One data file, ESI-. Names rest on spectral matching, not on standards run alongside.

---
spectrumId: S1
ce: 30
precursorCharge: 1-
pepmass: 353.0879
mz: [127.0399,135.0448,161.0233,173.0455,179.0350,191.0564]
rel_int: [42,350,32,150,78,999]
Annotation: Chlorogenic Acid, C16H18O9, [M-H]-, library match (level 2). SMILES O=C(C=Cc1ccc(O)c(O)c1)OC1CC(O)(C(=O)O)CC(O)C1O Ambiguous: Cryptochlorogenic acid (O=C(C=Cc1ccc(O)c(O)c1)OC1C(O)CC(O)(C(=O)O)CC1O) fits too. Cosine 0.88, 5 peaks. Retention 4.6 min.

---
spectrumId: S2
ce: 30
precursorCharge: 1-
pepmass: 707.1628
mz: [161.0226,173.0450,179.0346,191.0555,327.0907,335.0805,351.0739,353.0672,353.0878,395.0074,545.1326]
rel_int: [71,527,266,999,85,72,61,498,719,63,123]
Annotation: The ion is C35H31O16-. Estimated probability 0.97. Retention 4.3 min.

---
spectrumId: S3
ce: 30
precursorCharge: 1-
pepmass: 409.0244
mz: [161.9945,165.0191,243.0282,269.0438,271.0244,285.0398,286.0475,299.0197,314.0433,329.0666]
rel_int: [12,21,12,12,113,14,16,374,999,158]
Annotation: C17H13O10S-; most likely C17H14O10S as [M-H]-. No structure assigned. Likely class: Flavonoids. Estimated probability 0.99. Retention 4.6 min.

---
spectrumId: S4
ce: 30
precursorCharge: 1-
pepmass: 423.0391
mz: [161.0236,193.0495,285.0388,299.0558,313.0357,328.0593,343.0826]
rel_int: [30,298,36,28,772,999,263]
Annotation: C18H15O10S-; most likely C18H16O10S as [M-H]-. No structure assigned. Likely class: Flavonoids. Estimated probability 0.97. Retention 4.6 min.
Candidates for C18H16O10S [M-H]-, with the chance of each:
- Mikanin 3-O-sulfate, COc1ccc(-c2oc3cc(OC)c(OC)c(O)c3c(=O)c2OS(=O)(=O)O)cc1: 0.06
- Quercetin 7,3',4'-trimethyl ether 3-sulfate, COc1cc(O)c2c(=O)c(OS(=O)(=O)O)c(-c3ccc(OC)c(OC)c3)oc2c1: 0.04
- COc1ccc(-c2oc3cc(OS(=O)(=O)O)c(OC)c(O)c3c(=O)c2OC)cc1 (in silico): 0.04
- other: 0.86

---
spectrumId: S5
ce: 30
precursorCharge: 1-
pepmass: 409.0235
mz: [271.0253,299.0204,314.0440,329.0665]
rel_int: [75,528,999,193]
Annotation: C17H13O10S-; most likely C17H14O10S as [M-H]-. No structure assigned. Estimated probability 0.99. Retention 4.9 min.

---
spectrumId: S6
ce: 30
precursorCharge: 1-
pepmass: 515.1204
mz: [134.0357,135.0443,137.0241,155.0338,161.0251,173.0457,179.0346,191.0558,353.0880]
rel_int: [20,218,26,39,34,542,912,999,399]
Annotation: The ion is C25H23O12-. Estimated probability 1.00. Retention 4.8 min.

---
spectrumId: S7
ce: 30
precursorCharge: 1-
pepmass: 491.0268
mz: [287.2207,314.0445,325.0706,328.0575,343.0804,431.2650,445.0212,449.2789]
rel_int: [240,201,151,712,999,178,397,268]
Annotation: The ion is C19H16NaO12S-. This ion alone may not settle the call. Estimated probability 0.97. Retention 4.6 min.

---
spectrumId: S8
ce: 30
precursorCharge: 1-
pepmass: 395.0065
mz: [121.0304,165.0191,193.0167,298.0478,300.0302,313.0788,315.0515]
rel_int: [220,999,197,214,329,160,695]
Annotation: C16H11O10S-; most likely C16H12O10S as [M-H]-. No structure assigned. Estimated probability 0.98. Retention 5.0 min.
Candidates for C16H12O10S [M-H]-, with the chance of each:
- Rhamnetin 3-O-sulfate, COc1cc(O)c2c(=O)c(OS(=O)(=O)O)c(-c3ccc(O)c(O)c3)oc2c1: 0.07
- COc1cc(O)c2c(=O)c(O)c(-c3ccc(O)c(OS(=O)(=O)O)c3)oc2c1 (in silico): 0.07
- other: 0.86

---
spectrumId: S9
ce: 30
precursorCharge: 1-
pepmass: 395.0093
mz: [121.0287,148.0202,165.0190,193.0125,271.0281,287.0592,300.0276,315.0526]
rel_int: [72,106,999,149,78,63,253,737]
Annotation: C16H11O10S-; most likely C16H12O10S as [M-H]-. No structure assigned. Likely class: Flavonoids. Estimated probability 0.99. Retention 4.7 min.
Candidates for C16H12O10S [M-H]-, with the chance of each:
- Rhamnetin 3-O-sulfate, COc1cc(O)c2c(=O)c(OS(=O)(=O)O)c(-c3ccc(O)c(O)c3)oc2c1: 0.07
- COc1cc(O)c2c(=O)c(O)c(-c3ccc(O)c(OS(=O)(=O)O)c3)oc2c1 (in silico): 0.07
- other: 0.86

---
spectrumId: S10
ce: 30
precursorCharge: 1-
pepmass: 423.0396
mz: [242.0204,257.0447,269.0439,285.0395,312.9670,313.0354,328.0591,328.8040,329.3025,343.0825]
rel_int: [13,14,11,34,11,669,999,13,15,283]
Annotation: C18H15O10S-; most likely C18H16O10S as [M-H]-. No structure assigned. Estimated probability 0.98. Retention 4.9 min.
Candidates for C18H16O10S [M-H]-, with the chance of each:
- Mikanin 3-O-sulfate, COc1ccc(-c2oc3cc(OC)c(OC)c(O)c3c(=O)c2OS(=O)(=O)O)cc1: 0.06
- Quercetin 7,3',4'-trimethyl ether 3-sulfate, COc1cc(O)c2c(=O)c(OS(=O)(=O)O)c(-c3ccc(OC)c(OC)c3)oc2c1: 0.04
- COc1ccc(-c2oc3cc(OS(=O)(=O)O)c(OC)c(O)c3c(=O)c2OC)cc1 (in silico): 0.04
- other: 0.86

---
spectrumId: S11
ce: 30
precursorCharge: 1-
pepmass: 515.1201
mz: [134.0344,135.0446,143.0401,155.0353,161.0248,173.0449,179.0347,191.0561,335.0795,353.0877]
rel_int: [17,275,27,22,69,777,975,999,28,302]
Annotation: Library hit: 3,4-di-O-caffeoylquinic acid; C25H24O12; [M-H]-; O=C(C=Cc1ccc(O)c(O)c1)OC1CC(O)(C(=O)O)CC(O)C1OC(=O)C=Cc1ccc(O)c(O)c1. Alternative with the same formula: Isochlorogenic acid A (O=C(C=Cc1ccc(O)c(O)c1)OC1CC(O)(C(=O)O)CC(OC(=O)C=Cc2ccc(O)c(O)c2)C1O). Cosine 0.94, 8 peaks. Retention 4.9 min.

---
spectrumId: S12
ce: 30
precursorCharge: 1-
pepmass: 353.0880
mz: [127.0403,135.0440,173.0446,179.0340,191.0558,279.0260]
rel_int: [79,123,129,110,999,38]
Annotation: The ion is C16H17O9-. Estimated probability 1.00. Retention 4.4 min.

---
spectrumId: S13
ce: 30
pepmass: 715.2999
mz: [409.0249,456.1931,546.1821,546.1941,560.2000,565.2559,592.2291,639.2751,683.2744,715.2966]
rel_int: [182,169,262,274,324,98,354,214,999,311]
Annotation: No annotation. Retention 4.4 min.

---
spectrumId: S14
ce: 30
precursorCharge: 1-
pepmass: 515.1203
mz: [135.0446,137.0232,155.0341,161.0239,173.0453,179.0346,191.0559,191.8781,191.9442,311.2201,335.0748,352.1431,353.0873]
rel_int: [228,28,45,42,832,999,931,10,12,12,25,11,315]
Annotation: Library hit: 3,4-di-O-caffeoylquinic acid; C25H24O12; [M-H]-; O=C(C=Cc1ccc(O)c(O)c1)OC1CC(O)(C(=O)O)CC(O)C1OC(=O)C=Cc1ccc(O)c(O)c1. Ambiguous: Isochlorogenic acid A (O=C(C=Cc1ccc(O)c(O)c1)OC1CC(O)(C(=O)O)CC(OC(=O)C=Cc2ccc(O)c(O)c2)C1O) fits too. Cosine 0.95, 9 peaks. Retention 4.5 min.

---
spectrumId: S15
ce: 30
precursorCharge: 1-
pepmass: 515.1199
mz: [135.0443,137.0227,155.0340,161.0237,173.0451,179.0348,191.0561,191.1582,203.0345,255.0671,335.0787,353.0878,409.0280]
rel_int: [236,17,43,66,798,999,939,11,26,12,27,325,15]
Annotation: Neutral formula C25H24O12 ([M-H]-); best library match 3,4-di-O-caffeoylquinic acid, SMILES C(=CC(=O)OC1C(O)CC(O)(C(=O)O)CC1OC(=O)C=Cc1ccc(O)c(O)c1)c1ccc(O)c(O)c1. The spectrum does not separate it from Isochlorogenic acid A (O=C(C=Cc1ccc(O)c(O)c1)OC1CC(O)(C(=O)O)CC(OC(=O)C=Cc2ccc(O)c(O)c2)C1O). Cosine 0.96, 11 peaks. Retention 4.4 min.

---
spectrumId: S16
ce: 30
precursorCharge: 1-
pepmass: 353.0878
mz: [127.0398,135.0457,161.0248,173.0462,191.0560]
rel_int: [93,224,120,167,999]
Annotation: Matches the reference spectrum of Chlorogenic Acid. Formula C16H18O9, ion [M-H]-, structure O=C(C=Cc1ccc(O)c(O)c1)OC1CC(O)(C(=O)O)CC(O)C1O. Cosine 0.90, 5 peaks. Retention 4.7 min.

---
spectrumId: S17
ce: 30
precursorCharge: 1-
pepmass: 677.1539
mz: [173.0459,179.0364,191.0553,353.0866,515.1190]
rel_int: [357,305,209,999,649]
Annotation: Neutral formula C34H30O15 ([M-H]-); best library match 3,4,5-tricaffeoylquinic acid, SMILES O=C(C=Cc1ccc(O)c(O)c1)OC1CC(O)(C(=O)O)CC(OC(=O)C=Cc2ccc(O)c(O)c2)C1OC(=O)C=Cc1ccc(O)c(O)c1. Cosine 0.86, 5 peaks. Retention 4.8 min.

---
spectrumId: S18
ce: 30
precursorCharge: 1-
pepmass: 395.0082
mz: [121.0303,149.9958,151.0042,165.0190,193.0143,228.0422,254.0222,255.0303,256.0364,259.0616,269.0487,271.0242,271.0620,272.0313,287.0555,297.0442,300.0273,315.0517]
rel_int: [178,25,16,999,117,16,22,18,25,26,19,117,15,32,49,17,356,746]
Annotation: C16H11O10S-; most likely C16H12O10S as [M-H]-. No structure assigned. Estimated probability 0.99. Retention 4.3 min.
Candidates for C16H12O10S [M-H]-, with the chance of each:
- Rhamnetin 3-O-sulfate, COc1cc(O)c2c(=O)c(OS(=O)(=O)O)c(-c3ccc(O)c(O)c3)oc2c1: 0.07
- COc1cc(O)c2c(=O)c(O)c(-c3ccc(O)c(OS(=O)(=O)O)c3)oc2c1 (in silico): 0.07
- other: 0.86

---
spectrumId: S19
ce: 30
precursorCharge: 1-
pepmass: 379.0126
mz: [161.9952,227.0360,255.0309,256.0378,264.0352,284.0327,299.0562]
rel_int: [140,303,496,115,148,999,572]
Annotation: C16H11O9S-; most likely C16H12O9S as [M-H]-. No structure assigned. Likely class: Flavonoids. Estimated probability 0.99. Retention 4.5 min.
Candidates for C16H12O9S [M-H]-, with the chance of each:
- COc1c(-c2ccc(O)cc2)oc2cc(OS(=O)(=O)O)cc(O)c2c1=O (in silico): 0.13
- other: 0.87

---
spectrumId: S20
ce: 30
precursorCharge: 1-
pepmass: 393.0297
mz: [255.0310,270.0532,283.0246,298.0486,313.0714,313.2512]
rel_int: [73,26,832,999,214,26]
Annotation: C17H13O9S-; most likely C17H14O9S as [M-H]-. No structure assigned. Estimated probability 0.99. Retention 4.8 min.

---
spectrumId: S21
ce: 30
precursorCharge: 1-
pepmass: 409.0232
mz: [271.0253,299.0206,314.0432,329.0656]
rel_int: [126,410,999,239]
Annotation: C17H13O10S-; most likely C17H14O10S as [M-H]-. No structure assigned. Estimated probability 0.99. Retention 4.8 min.

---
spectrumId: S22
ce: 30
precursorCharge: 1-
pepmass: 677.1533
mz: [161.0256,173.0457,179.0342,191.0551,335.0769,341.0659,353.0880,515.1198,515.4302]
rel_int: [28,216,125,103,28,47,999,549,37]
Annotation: Level 2: 3,4,5-tricaffeoylquinic acid | C34H30O15 | [M-H]- | O=C(C=Cc1ccc(O)c(O)c1)OC1CC(O)(C(=O)O)CC(OC(=O)C=Cc2ccc(O)c(O)c2)C1OC(=O)C=Cc1ccc(O)c(O)c1. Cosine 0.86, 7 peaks. Retention 4.3 min.

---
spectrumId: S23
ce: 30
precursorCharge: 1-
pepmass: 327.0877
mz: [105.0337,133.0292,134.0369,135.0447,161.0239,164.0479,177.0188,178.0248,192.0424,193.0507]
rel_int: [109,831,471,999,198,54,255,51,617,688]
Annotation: C18H15O6-; most likely C18H16O6 as [M-H]-. No structure assigned. Estimated probability 0.98. Retention 4.4 min.
Candidates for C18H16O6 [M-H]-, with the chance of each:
- COC(=O)C=Cc1ccc2c(c1)OCC(c1ccc(O)c(O)c1)O2 (in silico): 0.13
- COC(=O)C=Cc1cc(O)c2c(c1)CC(c1ccc(O)c(O)c1)O2: 0.12
- other: 0.75

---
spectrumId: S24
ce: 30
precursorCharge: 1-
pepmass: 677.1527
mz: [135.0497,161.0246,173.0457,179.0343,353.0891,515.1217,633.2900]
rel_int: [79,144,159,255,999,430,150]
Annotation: Tentative: 3,4,5-tricaffeoylquinic acid (C34H30O15, [M-H]-), c1c(C=CC(=O)OC2CC(O)(C(=O)O)CC(OC(=O)C=Cc3ccc(O)c(O)c3)C2OC(=O)C=Cc2ccc(O)c(O)c2)ccc(O)c1O, or a close isomer. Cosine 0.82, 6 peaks. Retention 4.5 min.

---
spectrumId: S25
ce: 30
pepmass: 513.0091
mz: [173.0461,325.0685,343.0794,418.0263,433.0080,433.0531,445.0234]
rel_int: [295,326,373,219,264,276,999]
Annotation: No confident match or formula. Retention 4.7 min.

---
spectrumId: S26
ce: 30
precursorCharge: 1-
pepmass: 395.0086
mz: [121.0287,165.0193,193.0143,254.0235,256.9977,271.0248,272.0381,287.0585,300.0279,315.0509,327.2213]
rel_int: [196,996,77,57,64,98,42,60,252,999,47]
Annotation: C16H11O10S-; most likely C16H12O10S as [M-H]-. No structure assigned. Likely class: Flavonoids. Estimated probability 0.99. Retention 4.5 min.
Candidates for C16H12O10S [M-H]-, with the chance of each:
- Rhamnetin 3-O-sulfate, COc1cc(O)c2c(=O)c(OS(=O)(=O)O)c(-c3ccc(O)c(O)c3)oc2c1: 0.07
- COc1cc(O)c2c(=O)c(O)c(-c3ccc(O)c(OS(=O)(=O)O)c3)oc2c1 (in silico): 0.07
- other: 0.86

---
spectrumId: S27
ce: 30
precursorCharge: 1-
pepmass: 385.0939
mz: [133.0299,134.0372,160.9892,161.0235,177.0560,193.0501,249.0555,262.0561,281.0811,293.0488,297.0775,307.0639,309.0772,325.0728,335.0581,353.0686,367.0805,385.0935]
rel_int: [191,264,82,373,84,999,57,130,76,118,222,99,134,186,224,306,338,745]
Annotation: The ion is C20H17O8-. Estimated probability 1.00. Retention 4.4 min.

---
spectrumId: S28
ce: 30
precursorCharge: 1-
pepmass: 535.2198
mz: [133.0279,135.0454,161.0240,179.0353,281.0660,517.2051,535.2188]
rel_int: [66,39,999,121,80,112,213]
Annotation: C27H35O11-; most likely C27H36O11 as [M-H]-. No structure assigned. Estimated probability 0.99. Retention 4.5 min.

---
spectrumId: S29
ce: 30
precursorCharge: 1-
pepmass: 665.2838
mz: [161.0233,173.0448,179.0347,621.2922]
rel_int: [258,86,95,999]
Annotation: The ion is C33H45O14-. Estimated probability 0.99. Retention 4.5 min.

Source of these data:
Sample origin: Ipomoea batatas
Instrument: Shimadzu LCMS-9030
Preparation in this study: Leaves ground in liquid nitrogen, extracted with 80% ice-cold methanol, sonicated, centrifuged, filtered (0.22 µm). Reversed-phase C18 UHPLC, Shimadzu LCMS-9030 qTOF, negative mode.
Sample: method: reversed-phase C18, negative mode, Shimadzu LCMS-9030 qTOF; strain: Atacama; material: leaves; extract: 80% methanol
Study: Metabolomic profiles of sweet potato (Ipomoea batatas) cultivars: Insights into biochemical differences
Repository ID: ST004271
